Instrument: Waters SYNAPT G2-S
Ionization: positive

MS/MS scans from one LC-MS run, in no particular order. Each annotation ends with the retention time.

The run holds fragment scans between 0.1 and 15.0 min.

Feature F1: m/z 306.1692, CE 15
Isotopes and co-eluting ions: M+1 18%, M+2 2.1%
145.0645,100 C10H9O+
115.0531,48 C9H7+
209.8730,31
163.0757,26 C10H11O2+
144.1016,18 C7H14NO2+
117.0712,18 C9H9+
180.1009,17 C10H14NO2+
108.0799,11 C7H10N+
306.1689,11 C17H24NO4+ precursor
247.0994,10
135.0825,9
117.0677,8
124.0740,6
121.0854,6 C5H13O3+
245.1715,5
120.0802,5 C8H10N+
116.0596,4
119.0856,4 C9H11+
165.9578,4
Feature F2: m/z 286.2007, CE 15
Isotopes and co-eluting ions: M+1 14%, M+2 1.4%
286.2003,100 C15H28NO4+ precursor
144.1018,60 C7H14NO2+
227.1275,32 C12H19O4+ (C3H9N lost)
129.0782,6
125.0958,5 C8H13O+
228.1317,4
107.0863,4 C8H11+
162.1139,3 C7H16NO3+
Feature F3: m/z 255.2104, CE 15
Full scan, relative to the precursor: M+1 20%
255.2118,100 C19H27+ precursor
145.1000,52 C11H13+
199.1479,46 C15H19+ (C4H8 lost)
173.1321,36 C13H17+ (C6H10 lost)
143.0845,36 C11H11+
157.1002,34 C12H13+ (C7H14 lost)
131.0841,30
185.1319,30 C14H17+ (C5H10 lost)
159.1161,28 C12H15+ (C7H12 lost)
105.0695,27 C8H9+
128.0614,25
142.0796,21
171.1158,19 C13H15+ (C6H12 lost)
132.0882,17
186.1421,16
213.1657,15 C16H21+ (C3H6 lost)
145.1046,13
201.1601,11
147.1166,11 C11H15+
129.0695,11 C10H9+
187.1441,11
152.0615,10
200.1570,10
144.0915,10
107.0862,10 C8H11+
158.1087,10
214.1658,9
184.1244,9
199.1409,8
161.1370,8
253.1893,7
172.1236,7
211.0821,7
141.0711,6 C11H9+
187.1504,6
133.1021,6 C10H13+
Feature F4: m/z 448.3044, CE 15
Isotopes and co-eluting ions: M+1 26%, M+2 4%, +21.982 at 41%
309.2569,100 C23H33+
145.1012,51 C11H13+
355.2621,48 C24H35O2+ (C2H7NO3 lost)
310.2601,27
337.2515,25 C24H33O+
199.1476,16 C15H19+
201.1636,13 C15H21+
319.2419,13 C24H31+
448.3039,12 C26H42NO5+ precursor
356.2652,12
430.2939,11 C26H40NO4+ (H2O lost)
105.0697,11 C8H9+
213.1631,10 C16H21+
149.1324,10 C11H17+
147.1163,9 C11H15+
159.1159,9 C12H15+
215.1794,9 C16H23+
227.1796,9 C17H23+
131.0857,8 C10H11+
157.1012,8 C12H13+
143.0855,8 C11H11+
119.0856,7 C9H11+
412.2837,7 C26H38NO3+ (2 H2O lost)
338.2555,7
185.1323,7 C14H17+
161.1326,7 C12H17+
171.1168,7 C13H15+
133.1011,7 C10H13+
209.1319,6 C16H17+
146.1047,6
227.1429,5 C16H19O+
245.1535,5 C16H21O2+
173.1329,5 C13H17+
107.0855,5 C8H11+
121.1009,5 C9H13+
241.1951,5 C18H25+
Feature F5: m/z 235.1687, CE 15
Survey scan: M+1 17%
177.1274,100 C12H17O+ (C3H6O lost)
107.0490,84 C7H7O+
147.0814,82 C10H11O+ (C5H12O lost)
119.0852,51 C9H11+
105.0703,34 C8H9+
111.0800,25 C7H11O+
135.0796,24 C9H11O+
129.0678,23
175.1487,23 C13H19+ (C2H4O2 lost)
147.1192,19
130.0614,17
128.0627,16
178.1329,15
125.0948,13
115.0509,13
173.1768,13
162.1062,12
163.1097,11
119.0813,10
116.0594,10
148.0925,10
164.1021,10
171.0302,9
170.0288,9
147.1129,9
168.0224,8
179.1328,8
145.0944,8
149.1342,8
149.1076,8
221.1303,7
143.0874,7
131.0680,7
134.9073,7
157.0563,7
158.0628,7
Feature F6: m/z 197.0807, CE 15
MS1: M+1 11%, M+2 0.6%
154.0612,100
139.0391,71 C7H7O3+ (C3H6O lost)
136.0524,48
111.0430,35 C6H7O2+ (C4H6O2 lost)
182.0578,34
164.0459,30
107.0471,25
181.0471,21
197.0778,20
151.0737,18
155.0662,18
151.0777,16
153.0538,16 C8H9O3+ (C2H4O lost)
123.0799,14 C8H11O+ (C2H2O3 lost)
134.0989,14
137.0596,13 C8H9O2+ (C2H4O2 lost)
108.0492,12
121.0622,12
141.0735,12
137.0530,11
124.0530,10
155.0614,10
180.0438,9
164.0514,8
140.0426,8
169.0810,8
155.2001,8
109.0580,7
139.0071,7
165.0582,7
121.1012,7
157.1776,7
181.0713,7
121.0856,7
135.0980,7
149.0248,7 C8H5O3+ (C2H8O lost)
Feature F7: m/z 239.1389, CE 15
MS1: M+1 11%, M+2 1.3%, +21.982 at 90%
134.0964,100 C9H12N+
135.1006,15
119.0733,5
Feature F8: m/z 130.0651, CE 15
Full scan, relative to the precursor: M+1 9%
130.0652,100 C9H8N+ precursor
103.0541,20 C8H7+ (HCN lost)
128.0495,10
102.0442,4
127.0550,3
107.0143,2
104.1315,1
113.0954,1
118.0795,1
109.0771,1
121.0166,1
114.0310,1
113.0803,1
122.8838,1
Feature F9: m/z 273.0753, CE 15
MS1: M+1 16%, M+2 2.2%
153.0182,100 C7H5O4+
147.0433,19 C9H7O2+
157.0704,8
119.0496,8 C8H7O+
181.0658,8 C13H9O+ (C2H4O4 lost)
215.1278,7
187.0742,6 C12H11O2+ (C3H2O3 lost)
174.0803,6
231.1580,5
200.1228,5
128.8913,5
144.0778,5
136.0751,5
147.0781,4
Feature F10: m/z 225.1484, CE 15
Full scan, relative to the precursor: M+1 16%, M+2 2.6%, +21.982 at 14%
225.1486,100 C13H21O3+ precursor
168.0785,19
195.1020,17 C11H15O3+ (C2H6 lost)
105.0707,14 C8H9+
154.0339,13
107.0815,11
161.1314,11 C12H17+ (CH2O2 + H2O lost)
169.0811,11
199.1534,9
211.1300,9
164.9771,8
111.0802,8 C7H11O+
159.0809,7 C11H11O+ (C2H10O2 lost)
140.0835,7
150.0978,7
124.0873,7
139.0382,6 C7H7O3+ (C6H14 lost)
123.0759,6
158.0827,6
183.2328,6
170.9677,6
Feature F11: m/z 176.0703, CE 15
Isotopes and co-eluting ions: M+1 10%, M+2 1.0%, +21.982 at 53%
130.0650,100 C9H8N+ (CH2O2 lost)
103.0539,18 C8H7+ (C2H3NO2 lost)
131.0687,9
Feature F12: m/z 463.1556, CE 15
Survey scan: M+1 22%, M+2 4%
463.1559,100 C21H28NaO10+ precursor
287.1248,91 C15H20NaO4+
288.1319,9
288.1255,8
Feature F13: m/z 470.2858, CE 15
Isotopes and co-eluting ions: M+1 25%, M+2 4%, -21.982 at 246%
470.2856,100 C26H41NNaO5+ precursor
395.2540,2 C24H36NaO3+ (C2H5NO2 lost)
413.2631,1 C24H38NaO4+ (C2H3NO lost)
396.2559,1
Feature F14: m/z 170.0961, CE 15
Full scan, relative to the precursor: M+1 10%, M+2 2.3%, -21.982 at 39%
115.0554,100 C9H7+ (C3H5N lost)
158.0970,73
117.0573,62
170.0943,55
170.0998,42

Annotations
F1 (306.1692): Composition C17H24NO4+; not identified further. RT = 5.6 min
F2 (286.2007): Composition C15H28NO4+; not identified further. RT = 4.9 min
F3 (255.2104): Composition C19H27+; not identified further. (p = 0.97). RT = 7.0 min
F4 (448.3044): Composition C26H42NO5+; not identified further. Class: Steroids and steroid derivatives. (p = 1.00). RT = 7.2 min
F5 (235.1687): Composition C15H23O2+; not identified further. (p = 0.99). RT = 2.7 min
F6 (197.0807): Composition C10H13O4+; not identified further. (p = 0.99). RT = 4.1 min.
Structure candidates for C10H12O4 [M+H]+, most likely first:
  p-Benzoquinone, 2,5-dimethoxy-3,6-dimethyl-, COC1=C(C)C(=O)C(OC)=C(C)C1=O (0.11)
  2,6-dimethoxy-3,5-dimethylcyclohexa-2,5-diene-1,4-dione, COC1=C(C)C(=O)C(C)=C(OC)C1=O (0.08)
  4,5-dimethoxy-3,6-dimethylcyclohexa-3,5-diene-1,2-dione, COC1=C(C)C(=O)C(=O)C(C)=C1OC (0.07)
  Aurantiogliocladin, COC1=C(OC)C(=O)C(C)=C(C)C1=O (0.06)
  not listed (0.68)
F7 (239.1389): Ion C12H19N2O3+, likely [M+H]+ of C12H18N2O3; structure open. Class: Carboxylic acids and derivatives. RT = 4.1 min.
Structure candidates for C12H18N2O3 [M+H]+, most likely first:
  CC(=O)NC(CCCCn1cccc1)C(=O)O (in silico) (0.21)
  not listed (0.79)
F8 (130.0651): Composition C9H8N+; not identified further. (p = 0.99). RT = 2.7 min
F9 (273.0753): Composition C15H13O5+; not identified further. RT = 3.8 min.
Structure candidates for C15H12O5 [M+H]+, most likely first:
  naringenin, O=C1CC(c2ccc(O)cc2)Oc2cc(O)cc(O)c21 (0.11)
  not listed (0.89)
F10 (225.1484): Composition C13H21O3+; not identified further. RT = 11.4 min.
Structure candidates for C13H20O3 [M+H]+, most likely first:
  Methyl jasmonate, CCC=CCC1C(=O)CCC1CC(=O)OC (0.16)
  butyl 2-formylbicyclo[2.2.1]heptane-2-carboxylate, CCCCOC(=O)C1(C=O)CC2CCC1C2 (0.03)
  not listed (0.81)
F11 (176.0703): Composition C10H10NO2+; not identified further. (p = 1.00). RT = 2.7 min
F12 (463.1556): Ion C21H28NaO10+, likely [M+Na]+ of C21H28O10; structure open. RT = 5.3 min.
Structure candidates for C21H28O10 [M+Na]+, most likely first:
  gamma-CEHC glucuronide, Cc1c(OC2OC(C(=O)O)C(O)C(O)C2O)cc2c(c1C)OC(C)(CCC(=O)O)CC2 (0.44)
  not listed (0.56)
F13 (470.2858): Ion C26H41NNaO5+, likely [M+Na]+ of C26H41NO5; structure open. Class: Steroids and steroid derivatives. RT = 7.2 min.
Structure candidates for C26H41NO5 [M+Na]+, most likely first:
  CC(CCC(=O)NCC(=O)O)C1CCC2C3CCC4CC(=O)CCC4(C)C3CC(O)C12C (in silico) (0.14)
  CC(CCC(=O)NCC(=O)O)C1CCC2C3C(O)CC4CC(=O)CCC4(C)C3CCC12C (in silico) (0.04)
  CC(CCC(=O)NCC(=O)O)C1CCC2C3C(O)CC4CCCCC4(C)C3CC(=O)C12C (in silico) (0.03)
  not listed (0.79)
F14 (170.0961): Composition C12H12N+; not identified further. RT = 9.0 min
